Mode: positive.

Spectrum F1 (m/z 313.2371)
55.055,0.70 C4H7+
67.055,0.99 C5H7+
69.071,0.67 C5H9+
81.071,1.00 C6H9+
91.055,0.70 C7H7+
93.071,0.73 C7H9+
95.086,0.68 C7H11+
107.086,0.38 C8H11+
109.101,0.53 C8H13+
121.065,0.83 C8H9O+
139.112,0.45 C9H15O+
149.060,0.92 C9H9O2+
277.216,0.52 C18H29O2+
295.228,0.37 C18H31O3+
Annotation: Composition C18H33O4+; not identified further. Collision energy 27.5.

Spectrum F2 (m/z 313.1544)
65.039,0.02
91.055,0.22 C7H7+
93.070,0.07 C7H9+
95.050,0.03
105.070,0.02
109.065,0.09 C7H9O+
133.065,0.13 C9H9O+
149.060,1.00 C9H9O2+
Annotation: Likely formula C18H20N2O3 ([M+H]+, ion C18H21N2O3+). Likely class: Benzene and substituted derivatives. Collision energy 27.5.

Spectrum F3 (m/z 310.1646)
86.061,0.30 C4H8NO+
91.055,0.20 C7H7+
119.086,0.14 C9H11+
122.060,0.27 C7H8NO+
133.101,0.15 C10H13+
161.096,0.23 C11H13O+
189.091,0.16 C12H13O2+
218.118,0.20 C13H16NO2+
246.149,1.00 C15H20NO2+
256.133,0.22 C16H18NO2+
264.159,0.36 C15H22NO3+
266.211,0.18
274.144,0.27 C16H20NO3+
292.154,0.37 C16H22NO4+
Annotation: Composition C16H24NO5+; not identified further. Collision energy 27.5.

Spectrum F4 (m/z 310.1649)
86.061,0.28 C4H8NO+
91.055,0.19 C7H7+
119.086,0.16 C9H11+
122.060,0.23 C7H8NO+
133.101,0.15 C10H13+
148.076,0.13 C9H10NO+
161.096,0.21 C11H13O+
189.091,0.14 C12H13O2+
190.087,0.14 C11H12NO2+
246.149,1.00 C15H20NO2+
256.133,0.21 C16H18NO2+
264.159,0.32 C15H22NO3+
274.144,0.27 C16H20NO3+
292.154,0.42 C16H22NO4+
Annotation: Composition C16H24NO5+; not identified further. Collision energy 27.5.

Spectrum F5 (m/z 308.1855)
57.034,0.14 C3H5O+
71.050,0.31 C4H7O+
94.066,0.27 C6H8N+
120.081,0.12 C8H10N+
122.097,0.16 C8H12N+
134.097,0.19 C9H12N+
136.112,0.38 C9H14N+
150.091,0.19 C9H12NO+
192.138,0.30 C12H18NO+
220.133,0.21 C13H18NO2+
236.128,0.25 C13H18NO3+
248.128,0.34 C14H18NO3+
290.175,0.47 C17H24NO3+
308.186,1.00 precursor
Annotation: Likely formula C17H25NO4 ([M+H]+, ion C17H26NO4+). Collision energy 27.5.

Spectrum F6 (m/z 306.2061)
91.055,0.02 C7H7+
92.050,0.05 C6H6N+
106.065,0.02 C7H8N+
117.058,0.02
118.065,0.18 C8H8N+
119.073,0.02 C8H9N+•
132.081,0.03 C9H10N+
162.091,0.18 C10H12NO+
163.099,0.04 C10H13NO+•
202.159,0.04 C14H20N+
230.154,0.23 C15H20NO+
244.227,0.03
262.181,0.02 C16H24NO2+
306.206,1.00 precursor
Annotation: Composition C18H28NO3+; not identified further. Collision energy 27.5.

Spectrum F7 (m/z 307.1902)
67.055,0.25 C5H7+
79.055,0.21 C6H7+
81.034,0.34 C5H5O+
81.071,0.34 C6H9+
91.055,0.25 C7H7+
93.070,0.25 C7H9+
95.050,0.36 C6H7O+
95.086,0.28 C7H11+
107.050,1.00 C7H7O+
109.065,0.32 C7H9O+
121.065,0.28 C8H9O+
165.091,0.29 C10H13O2+
235.133,0.35 C14H19O3+
289.179,0.25
Annotation: Composition C18H27O4+; not identified further. Collision energy 27.5.

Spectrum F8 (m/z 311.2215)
55.019,0.25 C3H3O+
55.055,0.97 C4H7+
57.034,0.33 C3H5O+
57.071,0.47 C4H9+
67.055,0.48 C5H7+
69.071,1.00 C5H9+
71.086,0.32 C5H11+
79.055,0.20 C6H7+
81.071,0.39 C6H9+
83.086,0.82 C6H11+
93.070,0.32 C7H9+
95.086,0.39 C7H11+
97.102,0.51 C7H13+
125.096,0.28 C8H13O+
Annotation: Composition C18H31O4+; not identified further. Collision energy 27.5.

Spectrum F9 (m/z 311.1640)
79.055,0.04
103.055,0.02
105.070,0.32 C8H9+
107.050,0.05 C7H7O+
133.065,1.00 C9H9O+
135.044,0.04
191.107,0.05 C12H15O2+
311.164,0.02 precursor
Annotation: Composition C20H23O3+; not identified further. Collision energy 27.5.

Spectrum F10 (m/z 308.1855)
55.055,0.05 C4H7+
67.055,0.08 C5H7+
70.041,0.06
71.050,0.07 C4H7O+
79.055,0.14 C6H7+
81.071,0.18 C6H9+
91.055,0.06 C7H7+
93.070,0.18 C7H9+
95.086,0.09 C7H11+
107.086,0.05 C8H11+
121.101,0.06 C9H13+
124.076,0.07 C7H10NO+
149.096,0.15 C10H13O+
308.185,1.00 precursor
Annotation: Composition C17H26NO4+; not identified further. Collision energy 27.5.

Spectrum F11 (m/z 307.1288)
109.053,0.05 C6H7NO+•
178.086,0.15 C10H12NO2+
188.070,0.06 C11H10NO2+
202.087,0.08 C12H12NO2+
205.097,0.06 C11H13N2O2+
216.102,0.05 C13H14NO2+
219.113,0.05 C12H15N2O2+
229.097,0.07 C13H13N2O2+
230.081,0.04 C13H12NO3+
244.096,0.04
247.108,0.13 C13H15N2O3+
265.118,0.14 C13H17N2O4+
289.118,0.21 C15H17N2O4+
307.129,1.00 precursor
Annotation: Composition C15H19N2O5+; not identified further. Collision energy 27.5.

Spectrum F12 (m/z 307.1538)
67.055,0.04 C5H7+
76.022,0.09
81.071,0.06 C6H9+
84.045,0.05
107.049,0.04 C7H7O+
111.044,0.05 C6H7O2+
130.065,0.15
139.039,0.11 C7H7O3+
157.076,0.13
158.060,0.16
167.034,1.00 C8H7O4+
175.087,0.07
261.088,0.05
307.154,0.39 precursor
Annotation: Composition C17H23O5+; not identified further. Collision energy 27.5.

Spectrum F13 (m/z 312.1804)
71.050,0.21 C4H7O+
93.070,0.09 C7H9+
99.045,0.07 C5H7O2+
108.081,0.30 C7H10N+
122.097,0.17 C8H12N+
135.117,0.06 C10H15+
136.112,0.06 C9H14N+
150.128,0.30 C10H16N+
151.136,0.11
152.143,0.32 C10H18N+
208.133,0.05 C12H18NO2+
268.155,0.84 C14H22NO4+
268.191,1.00 C15H26NO3+
312.181,0.52 precursor
Annotation: Composition C16H26NO5+; not identified further. Collision energy 27.5.

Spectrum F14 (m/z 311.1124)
103.055,0.28 C8H7+
110.060,0.47
117.070,0.30 C9H9+
131.049,0.58 C9H7O+
137.060,0.21 C8H9O2+
145.065,0.44 C10H9O+
149.060,0.24 C9H9O2+
163.075,0.21 C10H11O2+
177.055,1.00 C10H9O3+
191.070,0.64 C11H11O3+
203.070,0.51 C12H11O3+
205.086,0.23 C12H13O3+
215.070,0.25 C13H11O3+
311.112,0.56 precursor
Annotation: Composition C15H19O7+; not identified further. Collision energy 27.5.

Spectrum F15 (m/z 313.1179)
118.065,0.15 C8H8N+
129.070,0.23 C10H9+
144.081,0.13 C10H10N+
146.060,0.36 C9H8NO+
154.065,0.07 C11H8N+
156.081,1.00 C11H10N+
168.081,0.15 C12H10N+
170.096,0.10 C12H12N+
188.071,0.47 C11H10NO2+
214.086,0.07 C13H12NO2+
267.113,0.06 C16H15N2O2+
269.128,0.09 C16H17N2O2+
295.108,0.07 C17H15N2O3+
313.118,0.72 precursor
Annotation: Likely formula C17H16N2O4 ([M+H]+, ion C17H17N2O4+). Likely class: Carboxylic acids and derivatives. Collision energy 27.5.

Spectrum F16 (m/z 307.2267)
55.055,0.52 C4H7+
67.055,0.68 C5H7+
79.055,0.69 C6H7+
81.071,0.76 C6H9+
83.086,0.36 C6H11+
91.055,0.48 C7H7+
93.070,0.50 C7H9+
95.086,0.42 C7H11+
105.070,0.40 C8H9+
107.086,0.54 C8H11+
109.065,0.34 C7H9O+
163.075,0.34 C10H11O2+
275.201,1.00 C18H27O2+
289.180,0.38
Annotation: Composition C19H31O3+; not identified further. Collision energy 27.5.
Candidates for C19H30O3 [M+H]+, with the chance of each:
CCC=CCC1C(=O)C=CC1CCCCCCCC(=O)OC (0.10)
not listed (0.90)

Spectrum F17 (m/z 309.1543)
55.055,0.10 C4H7+
57.034,0.06 C3H5O+
61.029,0.08 C2H5O2+
69.034,0.24 C4H5O+
81.034,0.09 C5H5O+
83.086,0.25 C6H11+
85.029,1.00 C4H5O2+
97.029,0.22 C5H5O2+
101.097,0.16 C6H13O+
109.029,0.11 C6H5O2+
127.039,0.18 C6H7O3+
145.049,0.18 C6H9O4+
281.117,0.07
291.134,0.06
Annotation: Likely formula C13H24O8 ([M+H]+, ion C13H25O8+). Likely class: Fatty Acyls. Collision energy 27.5.

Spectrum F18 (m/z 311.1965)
93.070,0.08 C7H9+
108.081,0.69 C7H10N+
121.089,0.09
122.097,0.13 C8H12N+
135.117,0.09 C10H15+
150.128,0.25 C10H16N+
164.144,0.27 C11H18N+
165.079,0.20 C9H11NO2+•
208.133,0.29 C12H18NO2+
223.181,0.15 C13H23N2O+
250.144,0.13 C14H20NO3+
267.170,1.00 C14H23N2O3+
268.153,0.17
311.197,0.72 precursor
Annotation: Best ion formula, uncertain: C16H27N2O4+. Collision energy 27.5.

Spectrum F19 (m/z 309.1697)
57.034,0.25 C3H5O+
59.050,0.47 C3H7O+
67.055,0.50 C5H7+
79.055,0.39 C6H7+
81.034,0.31 C5H5O+
81.071,0.35 C6H9+
91.055,0.28 C7H7+
93.070,0.31 C7H9+
95.050,1.00 C6H7O+
107.086,0.25 C8H11+
123.044,0.76 C7H7O2+
163.112,0.25 C11H15O+
235.133,0.54 C14H19O3+
309.169,0.38 precursor
Annotation: Composition C17H25O5+; not identified further. Collision energy 27.5.

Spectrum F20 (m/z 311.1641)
55.055,0.03
67.055,0.05 C5H7+
69.071,0.03
79.055,0.06 C6H7+
81.071,0.05 C6H9+
91.055,0.03
93.070,0.03
95.086,0.04
105.070,0.28 C8H9+
107.050,0.04 C7H7O+
133.065,1.00 C9H9O+
135.044,0.04 C8H7O2+
137.060,0.03
191.107,0.05 C12H15O2+
Annotation: Likely formula C20H22O3 ([M+H]+, ion C20H23O3+). Collision energy 27.5.

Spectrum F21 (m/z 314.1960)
67.055,0.20 C5H7+
79.055,0.15 C6H7+
81.071,0.29 C6H9+
84.045,0.18 C4H6NO+
86.061,0.60 C4H8NO+
87.045,0.48 C4H7O2+
93.070,0.18 C7H9+
97.065,0.15 C6H9O+
112.076,0.16 C6H10NO+
149.096,0.24 C10H13O+
210.149,0.15 C12H20NO2+
211.133,0.19 C12H19O3+
270.170,0.21 C14H24NO4+
314.196,1.00 precursor
Annotation: Composition C16H28NO5+; not identified further. Collision energy 27.5.

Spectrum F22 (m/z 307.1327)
91.055,0.05 C7H7+
131.086,0.04
159.044,0.04
159.080,0.04
187.075,1.00 C12H11O2+
307.133,0.03 precursor
Annotation: Composition C20H19O3+; not identified further. Collision energy 27.5.

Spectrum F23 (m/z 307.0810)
67.019,0.05
68.998,0.08 C3HO2+
91.055,0.05 C7H7+
119.049,0.14 C8H7O+
123.044,0.60 C7H7O2+
137.023,0.05 C7H5O3+
139.039,0.34 C7H7O3+
147.044,0.35 C9H7O2+
155.034,1.00 C7H7O4+
156.037,0.06
163.039,0.04 C9H7O3+
165.055,0.18 C9H9O3+
177.055,0.09 C10H9O3+
289.070,0.05
Annotation: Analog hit: 3`,4,4`,5,7-Pentahydroxyflavan | Oc1cc(O)c2c(c1)OC(c1ccc(O)c(O)c1)CC2O | [M+H]+ | delta +15.9949 | +O. So [M+H]+ of C15H14O7. Reads as an extra oxygen (hydroxylated or oxidized form). The formula is firmer than the structure. Collision energy 27.5.

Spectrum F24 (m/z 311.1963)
93.070,0.08 C7H9+
108.081,0.60 C7H10N+
122.097,0.10 C8H12N+
135.117,0.09 C10H15+
150.128,0.23 C10H16N+
164.143,0.23 C11H18N+
165.078,0.17 C9H11NO2+•
208.133,0.23 C12H18NO2+
210.149,0.09 C12H20NO2+
223.180,0.10 C13H23N2O+
250.144,0.11 C14H20NO3+
267.170,1.00 C14H23N2O3+
268.152,0.10
311.196,0.52 precursor
Annotation: Best ion formula, uncertain: C16H27N2O4+. Collision energy 27.5.

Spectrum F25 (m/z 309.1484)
67.055,0.14 C5H7+
95.086,0.26 C7H11+
105.070,0.12 C8H9+
107.050,0.28 C7H7O+
123.081,0.17 C8H11O+
133.065,0.11 C9H9O+
143.086,0.12 C11H11+
159.081,0.22 C11H11O+
161.096,0.11 C11H13O+
174.068,0.14 C11H10O2+•
189.091,1.00 C12H13O2+
253.086,0.21 C16H13O3+
281.154,0.18 C19H21O2+
309.148,0.38 precursor
Annotation: Composition C20H21O3+; not identified further. Collision energy 27.5.

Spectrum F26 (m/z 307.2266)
55.055,0.24 C4H7+
67.055,0.42 C5H7+
79.055,0.37 C6H7+
81.071,0.41 C6H9+
91.055,0.53 C7H7+
93.070,0.35 C7H9+
95.086,0.29 C7H11+
105.070,0.61 C8H9+
107.086,0.27 C8H11+
119.086,0.46 C9H11+
133.101,0.32 C10H13+
147.117,0.26 C11H15+
275.201,0.57 C18H27O2+
307.226,1.00 precursor
Annotation: Composition C19H31O3+; not identified further. Collision energy 27.5.
Candidates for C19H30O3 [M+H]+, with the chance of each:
CCC=CCC1C(=O)C=CC1CCCCCCCC(=O)OC (0.10)
not listed (0.90)

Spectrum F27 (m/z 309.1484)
67.055,0.05 C5H7+
69.071,0.05 C5H9+
95.086,0.05 C7H11+
107.050,0.28 C7H7O+
109.029,0.05 C6H5O2+
131.049,0.09 C9H7O+
179.086,0.07 C14H11+
182.073,0.05
197.096,0.06 C14H13O+
207.080,0.06 C15H11O+
210.068,0.08
225.091,0.08 C15H13O2+
253.086,1.00 C16H13O3+
309.148,0.19 precursor
Annotation: Composition C20H21O3+; not identified further. Collision energy 27.5.

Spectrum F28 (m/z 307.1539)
55.055,0.04 C4H7+
67.055,0.06 C5H7+
69.071,0.05 C5H9+
81.071,0.10 C6H9+
91.055,0.04 C7H7+
93.070,0.07 C7H9+
95.050,0.05 C6H7O+
95.086,0.07 C7H11+
105.070,0.04 C8H9+
107.086,0.04 C8H11+
109.102,0.06 C8H13+
139.039,0.10 C7H7O3+
167.034,1.00 C8H7O4+
307.155,0.39 precursor
Annotation: Composition C17H23O5+; not identified further. Collision energy 27.5.

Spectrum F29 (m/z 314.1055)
69.990,0.15
70.066,0.06 C4H8N+
79.055,0.08 C6H7+
103.055,0.11 C8H7+
105.070,0.45 C8H9+
108.045,0.09 C6H6NO+
115.055,0.10 C9H7+
123.044,0.09 C7H7O2+
133.065,0.53 C9H9O+
153.054,0.07 C8H9O3+
161.060,1.00 C10H9O2+
163.039,0.14 C9H7O3+
168.066,0.08 C8H10NO3+
193.086,0.44 C11H13O3+
Annotation: Composition C14H20NO5S+; not identified further. Collision energy 27.5.

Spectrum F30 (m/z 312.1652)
55.019,0.08 C3H3O+
61.029,0.09 C2H5O2+
69.034,0.32 C4H5O+
69.071,0.09 C5H9+
81.034,0.11 C5H5O+
85.029,1.00 C4H5O2+
87.045,0.09 C4H7O2+
87.081,0.17 C5H11O+
97.029,0.28 C5H5O2+
109.029,0.12 C6H5O2+
127.039,0.21 C6H7O3+
145.050,0.36 C6H9O4+
150.055,0.13 C8H8NO2+
186.022,0.11
Annotation: Likely formula C12H22O8 ([M+NH4]+, ion C12H26NO8+). Collision energy 27.5.

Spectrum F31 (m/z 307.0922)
130.065,1.00 C9H8N+
132.045,0.27 C8H6NO+
146.060,0.23 C9H8NO+
157.076,0.94 C10H9N2+
158.060,0.87 C10H8NO+
159.092,0.16 C10H11N2+
175.087,0.38 C10H11N2O+
203.082,0.23 C11H11N2O2+
227.082,0.09 C13H11N2O2+
243.077,0.10 C13H11N2O3+
245.093,0.12 C13H13N2O3+
261.087,0.23 C13H13N2O4+
271.072,0.13 C14H11N2O4+
289.081,0.10
Annotation: Likely formula C14H14N2O6 ([M+H]+, ion C14H15N2O6+). Collision energy 27.5.

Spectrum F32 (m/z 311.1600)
82.066,0.04
110.060,1.00 C6H8NO+
112.076,0.03
131.049,0.03
140.071,0.29 C7H10NO2+
142.086,0.03
172.097,0.04
177.054,0.04 C10H9O3+
190.007,0.03
191.070,0.03
222.033,0.05
275.139,0.03
293.149,0.09 C15H21N2O4+
311.160,0.12 precursor
Annotation: Composition C15H23N2O5+; not identified further. Collision energy 27.5.

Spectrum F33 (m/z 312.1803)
55.055,0.13 C4H7+
67.055,0.62 C5H7+
79.055,0.26 C6H7+
81.071,0.43 C6H9+
91.055,0.18 C7H7+
93.070,0.27 C7H9+
95.086,1.00 C7H11+
105.070,0.17 C8H9+
107.086,0.16 C8H11+
109.102,0.49 C8H13+
119.086,0.29 C9H11+
134.045,0.24 C4H8NO4+
151.148,0.25 C11H19+
179.143,0.17 C12H19O+
Annotation: Likely formula C16H25NO5 ([M+H]+, ion C16H26NO5+). Likely class: Carboxylic acids and derivatives. Collision energy 27.5.

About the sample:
Organism listed for the study: Artocarpus heterophyllus
Acquired on: Q Exactive
Data set: Reference metabolome of Artocarpus heterophyllus, several tissues, redundant spectra removed
